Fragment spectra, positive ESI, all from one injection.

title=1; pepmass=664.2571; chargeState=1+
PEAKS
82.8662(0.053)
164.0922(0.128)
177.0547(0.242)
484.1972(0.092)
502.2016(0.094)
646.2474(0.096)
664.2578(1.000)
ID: Ion formula C30H43NNaO14+; adduct and structure open. Another ion of the same compound would help confirm this. RT = 1.9 min.
Peak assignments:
164.0922 = C6H14NO4+
177.0547 = C10H9O3+
502.2016 = C21H35NaO12+•
646.2474 = C30H41NNaO13+
664.2578 = C30H43NNaO14+ precursor

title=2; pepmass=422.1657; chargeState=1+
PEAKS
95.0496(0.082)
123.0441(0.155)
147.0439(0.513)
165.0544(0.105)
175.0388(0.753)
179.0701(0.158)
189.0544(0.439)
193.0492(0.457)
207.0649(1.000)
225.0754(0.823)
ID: C17H24O11, seen as [M+NH4]+. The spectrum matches gardenoside, COC(=O)C1=COC(OC2OC(CO)C(O)C(O)C2O)C2C1C=CC2(O)CO (MSI level 2). The isomer Feretoside (COC(=O)C1=COC(OC2OC(CO)C(O)C(O)C2O)C2C(CO)=CC(O)C12) fits about as well. RT = 3.0 min.
Peak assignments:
95.0496 = C6H7O+
123.0441 = C7H7O2+
147.0439 = C9H7O2+
165.0544 = C9H9O3+
175.0388 = C10H7O3+
179.0701 = C10H11O3+
189.0544 = C11H9O3+
193.0492 = C10H9O4+
207.0649 = C11H11O4+
225.0754 = C11H13O5+

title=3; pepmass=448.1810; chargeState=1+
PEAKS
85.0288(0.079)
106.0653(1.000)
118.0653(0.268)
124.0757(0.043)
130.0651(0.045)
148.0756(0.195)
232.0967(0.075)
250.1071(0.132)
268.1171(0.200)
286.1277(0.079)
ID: Ion formula C19H30NO11+; adduct and structure open. Class: Benzene and substituted derivatives. RT = 3.1 min.
Peak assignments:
85.0288 = C4H5O2+
106.0653 = C7H8N+
118.0653 = C8H8N+
124.0757 = C7H10NO+
130.0651 = C9H8N+
148.0756 = C9H10NO+
232.0967 = C13H14NO3+
250.1071 = C13H16NO4+
268.1171 = C13H18NO5+
286.1277 = C13H20NO6+

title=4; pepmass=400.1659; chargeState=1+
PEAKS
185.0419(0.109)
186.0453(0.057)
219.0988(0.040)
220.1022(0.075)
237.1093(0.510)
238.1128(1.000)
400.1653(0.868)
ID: Unassigned. RT = 3.4 min

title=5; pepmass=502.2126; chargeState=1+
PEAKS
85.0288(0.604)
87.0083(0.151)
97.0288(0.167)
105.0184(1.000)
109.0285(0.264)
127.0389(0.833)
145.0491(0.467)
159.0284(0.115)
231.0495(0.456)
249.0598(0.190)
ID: C19H36NO14+; most likely C19H32O14 as [M+NH4]+. No structure assigned. Class: Organooxygen compounds. RT = 3.5 min.
Peak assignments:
85.0288 = C4H5O2+
87.0083 = C3H3O3+
97.0288 = C5H5O2+
105.0184 = C3H5O4+
109.0285 = C6H5O2+
127.0389 = C6H7O3+
145.0491 = C6H9O4+
159.0284 = C6H7O5+
231.0495 = C9H11O7+
249.0598 = C9H13O8+

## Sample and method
Organism: Aglaonema commutatum
Mass spectrometer: Orbitrap Fusion
Setting: botanical garden, adult live plants
Material: flower
Title: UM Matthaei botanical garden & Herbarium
